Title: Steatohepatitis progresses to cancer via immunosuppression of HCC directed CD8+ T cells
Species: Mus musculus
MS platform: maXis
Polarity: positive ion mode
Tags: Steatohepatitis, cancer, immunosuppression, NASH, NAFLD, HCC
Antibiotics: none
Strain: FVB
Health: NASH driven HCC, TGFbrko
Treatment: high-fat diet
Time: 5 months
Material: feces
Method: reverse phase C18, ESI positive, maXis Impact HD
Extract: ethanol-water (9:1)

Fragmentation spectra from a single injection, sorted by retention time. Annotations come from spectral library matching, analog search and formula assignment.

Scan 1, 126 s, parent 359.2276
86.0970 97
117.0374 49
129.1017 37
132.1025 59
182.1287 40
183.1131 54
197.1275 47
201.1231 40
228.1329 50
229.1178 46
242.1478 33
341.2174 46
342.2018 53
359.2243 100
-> Not annotated.

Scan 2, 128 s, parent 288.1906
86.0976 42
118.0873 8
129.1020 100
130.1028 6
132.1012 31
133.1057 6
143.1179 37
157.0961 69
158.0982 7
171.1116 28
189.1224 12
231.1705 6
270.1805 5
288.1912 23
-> Ion C13H26N3O4+, likely [M+H]+ of C13H25N3O4; structure open. Likely class: Carboxylic acids and derivatives. Confidence 0.99.
Candidates for C13H25N3O4 [M+H]+, with the chance of each: Gly-Val-Leu, CC(C)CC(NC(=O)C(NC(=O)CN)C(C)C)C(=O)O 0.16 | Gly-Leu-Val, CC(C)CC(NC(=O)CN)C(=O)NC(C(=O)O)C(C)C 0.11 | Gly-Val-Ile, CCC(C)C(NC(=O)C(NC(=O)CN)C(C)C)C(=O)O 0.09 | Gly-Ile-Val, CCC(C)C(NC(=O)CN)C(=O)NC(C(=O)O)C(C)C 0.07 | none of these 0.57
Fragment ions: m/z 129.1020 C6H13N2O+ | m/z 132.1012 C6H14NO2+ | m/z 143.1179 C7H15N2O+ | m/z 189.1224 C8H17N2O3+ (C5H9NO lost) | m/z 231.1705 C11H23N2O3+ (C2H3NO lost) | m/z 270.1805 C13H24N3O3+ (H2O lost) | m/z 288.1912 C13H26N3O4+ (precursor)

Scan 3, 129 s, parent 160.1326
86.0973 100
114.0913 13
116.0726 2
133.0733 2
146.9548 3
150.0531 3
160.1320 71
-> The ion is C8H18NO2+. Confidence 1.00.
Fragment ions: m/z 86.0973 C5H12N+ (C3H6O2 lost) | m/z 114.0913 C6H12NO+ (C2H6O lost) | m/z 160.1320 C8H18NO2+ (precursor)

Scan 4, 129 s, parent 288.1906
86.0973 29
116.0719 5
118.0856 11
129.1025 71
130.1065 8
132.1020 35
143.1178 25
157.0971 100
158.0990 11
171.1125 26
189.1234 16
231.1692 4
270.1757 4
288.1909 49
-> Ion C13H26N3O4+, likely [M+H]+ of C13H25N3O4; structure open. Likely class: Carboxylic acids and derivatives. Confidence 0.99.
Candidates for C13H25N3O4 [M+H]+, with the chance of each: Gly-Val-Leu, CC(C)CC(NC(=O)C(NC(=O)CN)C(C)C)C(=O)O 0.16 | Gly-Leu-Val, CC(C)CC(NC(=O)CN)C(=O)NC(C(=O)O)C(C)C 0.11 | Gly-Val-Ile, CCC(C)C(NC(=O)C(NC(=O)CN)C(C)C)C(=O)O 0.09 | Gly-Ile-Val, CCC(C)C(NC(=O)CN)C(=O)NC(C(=O)O)C(C)C 0.07 | none of these 0.57
Fragment ions: m/z 86.0973 C5H12N+ | m/z 118.0856 C5H12NO2+ | m/z 129.1025 C6H13N2O+ | m/z 132.1020 C6H14NO2+ | m/z 143.1178 C7H15N2O+ | m/z 157.0971 C7H13N2O2+ | m/z 171.1125 C8H15N2O2+ | m/z 189.1234 C8H17N2O3+ (C5H9NO lost) | m/z 231.1692 C11H23N2O3+ (C2H3NO lost) | m/z 288.1909 C13H26N3O4+ (precursor)

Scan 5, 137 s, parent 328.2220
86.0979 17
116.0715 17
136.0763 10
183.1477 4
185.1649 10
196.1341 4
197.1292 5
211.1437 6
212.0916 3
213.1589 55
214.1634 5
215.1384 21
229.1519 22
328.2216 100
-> Ion C16H30N3O4+, likely [M+H]+ of C16H29N3O4; structure open. Likely class: Carboxylic acids and derivatives. Confidence 0.99.
Candidates for C16H29N3O4 [M+H]+, with the chance of each: Leu-Val-Pro, CC(C)CC(N)C(=O)NC(C(=O)N1CCCC1C(=O)O)C(C)C 0.06 | Ile-Val-Pro, CCC(C)C(N)C(=O)NC(C(=O)N1CCCC1C(=O)O)C(C)C 0.04 | Val-Leu-Pro, CC(C)CC(NC(=O)C(N)C(C)C)C(=O)N1CCCC1C(=O)O 0.03 | none of these 0.87
Fragment ions: m/z 116.0715 C5H10NO2+ | m/z 136.0763 C8H10NO+ | m/z 185.1649 C10H21N2O+ | m/z 196.1341 C11H18NO2+ | m/z 197.1292 C10H17N2O2+ | m/z 211.1437 C11H19N2O2+ | m/z 212.0916 C10H14NO4+ | m/z 213.1589 C11H21N2O2+ | m/z 215.1384 C10H19N2O3+ | m/z 328.2216 C16H30N3O4+ (precursor)

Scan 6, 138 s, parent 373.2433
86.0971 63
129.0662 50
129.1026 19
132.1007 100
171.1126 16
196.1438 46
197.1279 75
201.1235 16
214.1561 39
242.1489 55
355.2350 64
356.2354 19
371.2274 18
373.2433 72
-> Ion C17H33N4O5+, likely [M+H]+ of C17H32N4O5; structure open. Confidence 0.95.
Candidates for C17H32N4O5 [M+H]+, with the chance of each: Gln-Leu-Leu, CC(C)CC(NC(=O)C(CC(C)C)NC(=O)C(N)CCC(N)=O)C(=O)O 0.06 | Gln-Ile-Leu, CCC(C)C(NC(=O)C(N)CCC(N)=O)C(=O)NC(CC(C)C)C(=O)O 0.04 | Gln-Leu-Ile, CCC(C)C(NC(=O)C(CC(C)C)NC(=O)C(N)CCC(N)=O)C(=O)O 0.03 | none of these 0.87
Fragment ions: m/z 86.0971 C5H12N+ | m/z 129.0662 C5H9N2O2+ | m/z 129.1026 C6H13N2O+ | m/z 171.1126 C8H15N2O2+ | m/z 196.1438 C10H18N3O+ | m/z 197.1279 C10H17N2O2+ | m/z 201.1235 C9H17N2O3+ | m/z 214.1561 C10H20N3O2+ | m/z 242.1489 C11H20N3O3+ | m/z 355.2350 C17H31N4O4+ (H2O lost) | m/z 373.2433 C17H33N4O5+ (precursor)

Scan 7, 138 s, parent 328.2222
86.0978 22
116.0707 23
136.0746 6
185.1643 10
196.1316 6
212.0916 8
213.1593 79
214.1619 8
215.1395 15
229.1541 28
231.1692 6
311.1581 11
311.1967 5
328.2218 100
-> Ion C16H30N3O4+, likely [M+H]+ of C16H29N3O4; structure open. Likely class: Carboxylic acids and derivatives. Confidence 0.99.
Candidates for C16H29N3O4 [M+H]+, with the chance of each: Leu-Val-Pro, CC(C)CC(N)C(=O)NC(C(=O)N1CCCC1C(=O)O)C(C)C 0.06 | Ile-Val-Pro, CCC(C)C(N)C(=O)NC(C(=O)N1CCCC1C(=O)O)C(C)C 0.04 | Val-Leu-Pro, CC(C)CC(NC(=O)C(N)C(C)C)C(=O)N1CCCC1C(=O)O 0.03 | none of these 0.87
Fragment ions: m/z 116.0707 C5H10NO2+ | m/z 185.1643 C10H21N2O+ | m/z 212.0916 C10H14NO4+ | m/z 213.1593 C11H21N2O2+ | m/z 215.1395 C10H19N2O3+ | m/z 229.1541 C11H21N2O3+ (C5H9NO lost) | m/z 231.1692 C11H23N2O3+ (C5H7NO lost) | m/z 311.1967 C16H27N2O4+ (NH3 lost) | m/z 328.2218 C16H30N3O4+ (precursor)

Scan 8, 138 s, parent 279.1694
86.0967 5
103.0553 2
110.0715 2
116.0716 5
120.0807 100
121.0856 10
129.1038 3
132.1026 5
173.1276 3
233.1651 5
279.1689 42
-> [M+H]+, C15H22N2O3, CC(C)CC(NC(=O)C(N)Cc1ccccc1)C(=O)O, H-Phe-Leu-OH [level 2] The spectrum does not separate it from Phenylalanylisoleucine (CCC(C)C(NC(=O)C(N)Cc1ccccc1)C(=O)O). Belongs to Organic acids and derivatives / Carboxylic acids and derivatives.
Fragment ions: m/z 86.0967 C5H12N+ | m/z 120.0807 C8H10N+ | m/z 132.1026 C6H14NO2+ | m/z 233.1651 C14H21N2O+ (CH2O2 lost) | m/z 279.1689 C15H23N2O3+ (precursor)

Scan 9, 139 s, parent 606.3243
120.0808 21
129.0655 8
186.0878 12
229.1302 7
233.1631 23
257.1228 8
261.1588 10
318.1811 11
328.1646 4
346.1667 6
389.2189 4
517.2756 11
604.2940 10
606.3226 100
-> Ion C28H44N7O8+, likely [M+H]+ of C28H43N7O8; structure open. Likely class: Polypeptides. Confidence 0.95.
Fragment ions: m/z 120.0808 C8H10N+ | m/z 129.0655 C5H9N2O2+ | m/z 186.0878 C7H12N3O3+ | m/z 229.1302 C9H17N4O3+ | m/z 257.1228 C9H21O8+ | m/z 261.1588 C15H21N2O2+ | m/z 318.1811 C17H24N3O3+ | m/z 328.1646 C18H22N3O3+ | m/z 517.2756 C25H37N6O6+ (C3H7NO2 lost) | m/z 606.3226 C28H44N7O8+ (precursor)

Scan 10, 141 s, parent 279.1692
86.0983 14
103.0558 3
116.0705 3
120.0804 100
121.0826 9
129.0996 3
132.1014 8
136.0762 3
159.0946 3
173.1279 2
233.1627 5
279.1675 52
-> Phenylalanylisoleucine, C15H22N2O3, [M+H]+, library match (level 2). SMILES CCC(C)C(NC(=O)C(N)Cc1ccccc1)C(=O)O Could also be H-Phe-Leu-OH (CC(C)CC(NC(=O)C(N)Cc1ccccc1)C(=O)O). Class: Organic acids and derivatives / Carboxylic acids and derivatives.
Fragment ions: m/z 120.0804 C8H10N+ | m/z 132.1014 C6H14NO2+ | m/z 136.0762 C8H10NO+ | m/z 279.1675 C15H23N2O3+ (precursor)

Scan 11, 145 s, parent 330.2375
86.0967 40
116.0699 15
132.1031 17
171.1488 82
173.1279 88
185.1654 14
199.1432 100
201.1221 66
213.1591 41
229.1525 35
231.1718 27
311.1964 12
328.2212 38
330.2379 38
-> Ion C16H32N3O4+, likely [M+H]+ of C16H31N3O4; structure open. Confidence 0.97.
Fragment ions: m/z 86.0967 C5H12N+ | m/z 116.0699 C5H10NO2+ | m/z 171.1488 C9H19N2O+ | m/z 173.1279 C8H17N2O2+ | m/z 185.1654 C10H21N2O+ | m/z 199.1432 C10H19N2O2+ | m/z 213.1591 C11H21N2O2+ | m/z 231.1718 C11H23N2O3+ (C5H9NO lost) | m/z 330.2379 C16H32N3O4+ (precursor)

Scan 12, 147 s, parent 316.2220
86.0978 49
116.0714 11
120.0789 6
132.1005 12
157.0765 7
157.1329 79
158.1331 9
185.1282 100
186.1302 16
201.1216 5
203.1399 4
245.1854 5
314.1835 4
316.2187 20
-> Ion C15H30N3O4+, likely [M+H]+ of C15H29N3O4; structure open. Confidence 0.94.
Fragment ions: m/z 116.0714 C5H10NO2+ | m/z 157.0765 C10H9N2+ | m/z 157.1329 C8H17N2O+ | m/z 185.1282 C9H17N2O2+ | m/z 203.1399 C9H19N2O3+ | m/z 245.1854 C12H25N2O3+ (C3H5NO lost)

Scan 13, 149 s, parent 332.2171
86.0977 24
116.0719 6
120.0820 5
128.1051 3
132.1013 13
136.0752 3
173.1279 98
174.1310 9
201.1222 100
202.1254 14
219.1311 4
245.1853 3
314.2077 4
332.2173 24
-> Ion C15H30N3O5+, likely [M+H]+ of C15H29N3O5; structure open. Likely class: Carboxylic acids and derivatives. Confidence 0.99.
Candidates for C15H29N3O5 [M+H]+, with the chance of each: Ser-Leu-Leu, CC(C)CC(NC(=O)C(CC(C)C)NC(=O)C(N)CO)C(=O)O 0.23 | Ser-Leu-Ile, CCC(C)C(NC(=O)C(CC(C)C)NC(=O)C(N)CO)C(=O)O 0.09 | Ser-Ile-Leu, CCC(C)C(NC(=O)C(N)CO)C(=O)NC(CC(C)C)C(=O)O 0.07 | Ser-Ile-Ile, CCC(C)C(NC(=O)C(NC(=O)C(N)CO)C(C)CC)C(=O)O 0.05 | none of these 0.56
Fragment ions: m/z 132.1013 C6H14NO2+ | m/z 173.1279 C8H17N2O2+ | m/z 201.1222 C9H17N2O3+ | m/z 332.2173 C15H30N3O5+ (precursor)

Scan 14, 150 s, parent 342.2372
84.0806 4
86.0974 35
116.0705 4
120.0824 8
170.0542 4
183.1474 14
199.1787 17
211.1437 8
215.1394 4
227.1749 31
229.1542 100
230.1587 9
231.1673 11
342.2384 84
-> [M+H]+ of C17H31N3O4: diprotin A, CCC(C)C(N)C(=O)N1CCCC1C(=O)NC(C(=O)O)C(C)CC, or an isomer much like it. Likely class: Carboxylic acids and derivatives. Confidence 0.91.
Candidates for C17H31N3O4 [M+H]+, with the chance of each: diprotin A, CCC(C)C(N)C(=O)N1CCCC1C(=O)NC(C(=O)O)C(C)CC 0.32 | Leu-Pro-Ile, CCC(C)C(NC(=O)C1CCCN1C(=O)C(N)CC(C)C)C(=O)O 0.06 | Ile-Pro-Leu, CCC(C)C(N)C(=O)N1CCCC1C(=O)NC(CC(C)C)C(=O)O 0.04 | Leu-Pro-Leu, CC(C)CC(N)C(=O)N1CCCC1C(=O)NC(CC(C)C)C(=O)O 0.03 | none of these 0.55
Fragment ions: m/z 86.0974 C5H12N+ | m/z 116.0705 C5H10NO2+ | m/z 211.1437 C11H19N2O2+ | m/z 215.1394 C10H19N2O3+ | m/z 227.1749 C12H23N2O2+ | m/z 229.1542 C11H21N2O3+ | m/z 342.2384 C17H32N3O4+ (precursor)

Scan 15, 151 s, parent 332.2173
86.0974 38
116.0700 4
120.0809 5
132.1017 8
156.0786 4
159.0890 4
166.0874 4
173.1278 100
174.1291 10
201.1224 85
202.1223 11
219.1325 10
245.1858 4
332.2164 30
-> Ion C15H30N3O5+, likely [M+H]+ of C15H29N3O5; structure open. Likely class: Carboxylic acids and derivatives. Confidence 0.97.
Candidates for C15H29N3O5 [M+H]+, with the chance of each: Ser-Leu-Leu, CC(C)CC(NC(=O)C(CC(C)C)NC(=O)C(N)CO)C(=O)O 0.23 | Ser-Leu-Ile, CCC(C)C(NC(=O)C(CC(C)C)NC(=O)C(N)CO)C(=O)O 0.09 | Ser-Ile-Leu, CCC(C)C(NC(=O)C(N)CO)C(=O)NC(CC(C)C)C(=O)O 0.07 | Ser-Ile-Ile, CCC(C)C(NC(=O)C(NC(=O)C(N)CO)C(C)CC)C(=O)O 0.05 | none of these 0.56
Fragment ions: m/z 86.0974 C5H12N+ | m/z 120.0809 C8H10N+ | m/z 132.1017 C6H14NO2+ | m/z 166.0874 C9H12NO2+ | m/z 173.1278 C8H17N2O2+ | m/z 201.1224 C9H17N2O3+ | m/z 202.1223 C13H16NO+ | m/z 245.1858 C12H25N2O3+ (C3H5NO2 lost) | m/z 332.2164 C15H30N3O5+ (precursor)

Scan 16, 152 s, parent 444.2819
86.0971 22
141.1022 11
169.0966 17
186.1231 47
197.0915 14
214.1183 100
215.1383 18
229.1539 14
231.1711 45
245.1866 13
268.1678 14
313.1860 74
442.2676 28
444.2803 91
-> Ion C20H38N5O6+, likely [M+H]+ of C20H37N5O6; structure open. Confidence 0.97.
Fragment ions: m/z 86.0971 C5H12N+ | m/z 141.1022 C7H13N2O+ | m/z 169.0966 C8H13N2O2+ | m/z 186.1231 C8H16N3O2+ | m/z 197.0915 C9H13N2O3+ | m/z 214.1183 C9H16N3O3+ | m/z 215.1383 C10H19N2O3+ | m/z 229.1539 C11H21N2O3+ | m/z 231.1711 C11H23N2O3+ | m/z 245.1866 C12H25N2O3+ | m/z 268.1678 C15H24O4+• | m/z 313.1860 C14H25N4O4+ | m/z 444.2803 C20H38N5O6+ (precursor)

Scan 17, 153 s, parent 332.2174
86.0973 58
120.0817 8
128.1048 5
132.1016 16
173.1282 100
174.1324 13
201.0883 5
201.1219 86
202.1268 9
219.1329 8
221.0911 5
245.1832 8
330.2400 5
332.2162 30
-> Ion C15H30N3O5+, likely [M+H]+ of C15H29N3O5; structure open. Likely class: Carboxylic acids and derivatives. Confidence 0.97.
Candidates for C15H29N3O5 [M+H]+, with the chance of each: Ser-Leu-Leu, CC(C)CC(NC(=O)C(CC(C)C)NC(=O)C(N)CO)C(=O)O 0.23 | Ser-Leu-Ile, CCC(C)C(NC(=O)C(CC(C)C)NC(=O)C(N)CO)C(=O)O 0.09 | Ser-Ile-Leu, CCC(C)C(NC(=O)C(N)CO)C(=O)NC(CC(C)C)C(=O)O 0.07 | Ser-Ile-Ile, CCC(C)C(NC(=O)C(NC(=O)C(N)CO)C(C)CC)C(=O)O 0.05 | none of these 0.56
Fragment ions: m/z 86.0973 C5H12N+ | m/z 120.0817 C8H10N+ | m/z 132.1016 C6H14NO2+ | m/z 173.1282 C8H17N2O2+ | m/z 201.0883 C8H13N2O4+ | m/z 219.1329 C9H19N2O4+ | m/z 332.2162 C15H30N3O5+ (precursor)

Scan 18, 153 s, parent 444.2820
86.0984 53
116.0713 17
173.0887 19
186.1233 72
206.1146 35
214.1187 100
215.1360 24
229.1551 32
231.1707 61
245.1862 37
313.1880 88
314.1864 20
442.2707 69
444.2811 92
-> Ion C20H38N5O6+, likely [M+H]+ of C20H37N5O6; structure open. Confidence 0.95.
Fragment ions: m/z 116.0713 C5H10NO2+ | m/z 186.1233 C8H16N3O2+ | m/z 214.1187 C9H16N3O3+ | m/z 229.1551 C11H21N2O3+ | m/z 231.1707 C11H23N2O3+ | m/z 245.1862 C12H25N2O3+ | m/z 313.1880 C14H25N4O4+ | m/z 314.1864 C18H24N3O2+ | m/z 444.2811 C20H38N5O6+ (precursor)

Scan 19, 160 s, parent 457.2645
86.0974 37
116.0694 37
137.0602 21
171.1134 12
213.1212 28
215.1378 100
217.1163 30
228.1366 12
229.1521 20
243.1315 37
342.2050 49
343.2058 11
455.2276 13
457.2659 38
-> Ion C21H37N4O7+, likely [M+H]+ of C21H36N4O7; structure open. Likely class: Carboxylic acids and derivatives. Confidence 0.93.
Candidates for C21H36N4O7 [M+H]+, with the chance of each: CC(C)CC(NC(=O)C(N)CCC(=O)O)C(=O)NC(C(=O)N1CCCC1C(=O)O)C(C)C (in silico) 0.07 | CCC(C)C(NC(=O)C(N)CCC(=O)O)C(=O)NC(C(=O)N1CCCC1C(=O)O)C(C)C (in silico) 0.06 | none of these 0.87
Fragment ions: m/z 86.0974 C5H12N+ | m/z 137.0602 C8H9O2+ | m/z 171.1134 C8H15N2O2+ | m/z 215.1378 C10H19N2O3+ | m/z 243.1315 C6H19N4O6+ | m/z 457.2659 C21H37N4O7+ (precursor)

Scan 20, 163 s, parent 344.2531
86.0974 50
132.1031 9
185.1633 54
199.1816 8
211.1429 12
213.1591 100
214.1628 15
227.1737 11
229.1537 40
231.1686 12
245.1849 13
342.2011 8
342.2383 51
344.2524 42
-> Ion C17H34N3O4+, likely [M+H]+ of C17H33N3O4; structure open. Confidence 0.99.
Fragment ions: m/z 86.0974 C5H12N+ | m/z 199.1816 C11H23N2O+ | m/z 211.1429 C11H19N2O2+ | m/z 213.1591 C11H21N2O2+ | m/z 229.1537 C11H21N2O3+ | m/z 245.1849 C12H25N2O3+ (C5H9NO lost) | m/z 344.2524 C17H34N3O4+ (precursor)

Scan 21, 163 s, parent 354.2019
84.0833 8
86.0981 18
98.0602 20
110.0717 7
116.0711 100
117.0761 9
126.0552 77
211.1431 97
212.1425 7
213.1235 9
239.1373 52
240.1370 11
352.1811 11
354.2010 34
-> Ion C17H28N3O5+, likely [M+H]+ of C17H27N3O5; structure open. Likely class: Carboxylic acids and derivatives. Confidence 0.95.
Candidates for C17H27N3O5 [M+H]+, with the chance of each: CCC(C)C(NC(=O)C1CCCN1C=O)C(=O)N1CCCC1C(=O)O (in silico) 0.12 | CC(C)CC(NC(=O)C1CCCN1C=O)C(=O)N1CCCC1C(=O)O (in silico) 0.06 | none of these 0.82
Fragment ions: m/z 98.0602 C5H8NO+ | m/z 110.0717 C5H8N3+ | m/z 116.0711 C5H10NO2+ | m/z 126.0552 C6H8NO2+ | m/z 211.1431 C11H19N2O2+ | m/z 212.1425 C15H18N+ | m/z 213.1235 C10H17N2O3+ | m/z 240.1370 C16H18NO+ | m/z 354.2010 C17H28N3O5+ (precursor)

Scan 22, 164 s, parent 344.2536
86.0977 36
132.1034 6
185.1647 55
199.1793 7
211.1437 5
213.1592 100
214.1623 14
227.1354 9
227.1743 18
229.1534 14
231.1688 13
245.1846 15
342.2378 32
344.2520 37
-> Ion C17H34N3O4+, likely [M+H]+ of C17H33N3O4; structure open. Confidence 0.98.
Fragment ions: m/z 185.1647 C10H21N2O+ | m/z 199.1793 C11H23N2O+ | m/z 211.1437 C11H19N2O2+ | m/z 213.1592 C11H21N2O2+ | m/z 227.1743 C12H23N2O2+ | m/z 229.1534 C11H21N2O3+ | m/z 245.1846 C12H25N2O3+ (C5H9NO lost) | m/z 344.2520 C17H34N3O4+ (precursor)

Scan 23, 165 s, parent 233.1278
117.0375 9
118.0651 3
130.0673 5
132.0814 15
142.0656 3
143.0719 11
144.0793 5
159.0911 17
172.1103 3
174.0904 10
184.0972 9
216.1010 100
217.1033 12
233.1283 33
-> Putatively Tryptophan ethyl ester (C13H16N2O2, [M+H]+): CCOC(=O)C(N)Cc1c[nH]c2ccccc12. Belongs to Carboxylic acids and derivatives.
Fragment ions: m/z 132.0814 C9H10N+ from *Cc1c[nH]c2ccccc12 | m/z 159.0911 C10H11N2+ tryptophan immonium | m/z 174.0904 C11H12NO+ (C2H5NO lost) | m/z 216.1010 C13H14NO2+ (NH3 lost) | m/z 233.1283 C13H17N2O2+ (precursor)

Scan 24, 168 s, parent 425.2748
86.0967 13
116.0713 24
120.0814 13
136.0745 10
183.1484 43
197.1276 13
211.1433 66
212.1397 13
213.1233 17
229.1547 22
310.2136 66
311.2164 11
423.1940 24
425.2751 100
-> Ion C21H37N4O5+, likely [M+H]+ of C21H36N4O5; structure open. Confidence 0.93.
Candidates for C21H36N4O5 [M+H]+, with the chance of each: CC(C)CC(N)C(=O)N1CCCC1C(=O)NC(C(=O)N1CCCC1C(=O)O)C(C)C (in silico) 0.09 | CCC(C)C(N)C(=O)N1CCCC1C(=O)NC(C(=O)N1CCCC1C(=O)O)C(C)C (in silico) 0.03 | none of these 0.88
Fragment ions: m/z 86.0967 C5H12N+ | m/z 116.0713 C5H10NO2+ | m/z 120.0814 C8H10N+ | m/z 136.0745 C6H8N4+• | m/z 183.1484 C10H19N2O+ | m/z 197.1276 C10H17N2O2+ | m/z 211.1433 C11H19N2O2+ | m/z 212.1397 C10H18N3O2+ | m/z 213.1233 C10H17N2O3+ | m/z 229.1547 C11H21N2O3+ | m/z 310.2136 C16H28N3O3+ | m/z 425.2751 C21H37N4O5+ (precursor)

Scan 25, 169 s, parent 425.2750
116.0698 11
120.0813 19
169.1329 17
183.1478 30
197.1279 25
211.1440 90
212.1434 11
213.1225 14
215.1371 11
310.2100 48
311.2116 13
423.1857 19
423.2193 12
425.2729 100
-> Ion C21H37N4O5+, likely [M+H]+ of C21H36N4O5; structure open. Confidence 0.96.
Candidates for C21H36N4O5 [M+H]+, with the chance of each: CC(C)CC(N)C(=O)N1CCCC1C(=O)NC(C(=O)N1CCCC1C(=O)O)C(C)C (in silico) 0.07 | CCC(C)C(N)C(=O)N1CCCC1C(=O)NC(C(=O)N1CCCC1C(=O)O)C(C)C (in silico) 0.05 | none of these 0.88
Fragment ions: m/z 116.0698 C5H10NO2+ | m/z 120.0813 C8H10N+ | m/z 169.1329 C9H17N2O+ | m/z 197.1279 C10H17N2O2+ | m/z 211.1440 C11H19N2O2+ | m/z 212.1434 C15H18N+ | m/z 213.1225 C10H17N2O3+ | m/z 425.2729 C21H37N4O5+ (precursor)

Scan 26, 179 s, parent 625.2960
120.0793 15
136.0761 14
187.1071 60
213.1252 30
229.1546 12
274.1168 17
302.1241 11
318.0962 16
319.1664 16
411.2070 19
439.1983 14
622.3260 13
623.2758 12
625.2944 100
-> Unassigned.

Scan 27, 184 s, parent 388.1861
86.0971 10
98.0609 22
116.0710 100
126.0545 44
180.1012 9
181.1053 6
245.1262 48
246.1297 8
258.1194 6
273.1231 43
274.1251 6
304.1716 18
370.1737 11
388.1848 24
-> Ion C20H26N3O5+, likely [M+H]+ of C20H25N3O5; structure open. Likely class: Carboxylic acids and derivatives. Confidence 0.98.
Candidates for C20H25N3O5 [M+H]+, with the chance of each: O=CN1CCCC1C(=O)NC(Cc1ccccc1)C(=O)N1CCCC1C(=O)O (in silico) 0.20 | none of these 0.80
Fragment ions: m/z 86.0971 C5H12N+ | m/z 98.0609 C5H8NO+ | m/z 116.0710 C5H10NO2+ | m/z 126.0545 C6H8NO2+ | m/z 180.1012 C10H14NO2+ | m/z 273.1231 C15H17N2O3+ | m/z 388.1848 C20H26N3O5+ (precursor)

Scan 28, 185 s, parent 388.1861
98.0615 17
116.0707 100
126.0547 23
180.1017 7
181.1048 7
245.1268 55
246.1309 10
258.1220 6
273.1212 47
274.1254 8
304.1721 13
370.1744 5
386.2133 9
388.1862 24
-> Ion C20H26N3O5+, likely [M+H]+ of C20H25N3O5; structure open. Likely class: Carboxylic acids and derivatives. Confidence 0.98.
Candidates for C20H25N3O5 [M+H]+, with the chance of each: O=CN1CCCC1C(=O)NC(Cc1ccccc1)C(=O)N1CCCC1C(=O)O (in silico) 0.20 | none of these 0.80
Fragment ions: m/z 116.0707 C5H10NO2+ | m/z 126.0547 C6H8NO2+ | m/z 180.1017 C10H14NO2+ | m/z 370.1744 C20H24N3O4+ (H2O lost) | m/z 388.1862 C20H26N3O5+ (precursor)

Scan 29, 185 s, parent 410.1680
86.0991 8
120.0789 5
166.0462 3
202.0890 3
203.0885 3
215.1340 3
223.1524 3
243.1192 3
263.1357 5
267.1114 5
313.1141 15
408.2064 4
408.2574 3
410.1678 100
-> Ion C20H25N3NaO5+, likely [M+Na]+ of C20H25N3O5; structure open. Likely class: Carboxylic acids and derivatives. This ion alone may not settle the call. Confidence 0.93.
Fragment ions: m/z 120.0789 C6H11NNa+ | m/z 166.0462 C3H8N3O5+ | m/z 203.0885 C7H16NaO5+ | m/z 263.1357 C12H20N2NaO3+ | m/z 313.1141 C15H18N2NaO4+ (C5H7NO lost) | m/z 410.1678 C20H25N3NaO5+ (precursor)

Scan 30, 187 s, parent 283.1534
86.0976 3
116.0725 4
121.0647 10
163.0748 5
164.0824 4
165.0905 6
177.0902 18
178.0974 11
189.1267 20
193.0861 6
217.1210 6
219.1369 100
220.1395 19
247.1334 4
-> Ion C15H23O5+, likely [M+H]+ of C15H22O5; structure open. Confidence 0.95.
Fragment ions: m/z 121.0647 C8H9O+ | m/z 163.0748 C10H11O2+ | m/z 165.0905 C10H13O2+ | m/z 177.0902 C11H13O2+ | m/z 189.1267 C13H17O+ (C2H6O4 lost) | m/z 193.0861 C11H13O3+ (C4H10O2 lost) | m/z 217.1210 C14H17O2+ (CH6O3 lost) | m/z 219.1369 C14H19O2+ (CH2O2 + H2O lost) | m/z 247.1334 C15H19O3+ (2 H2O lost)
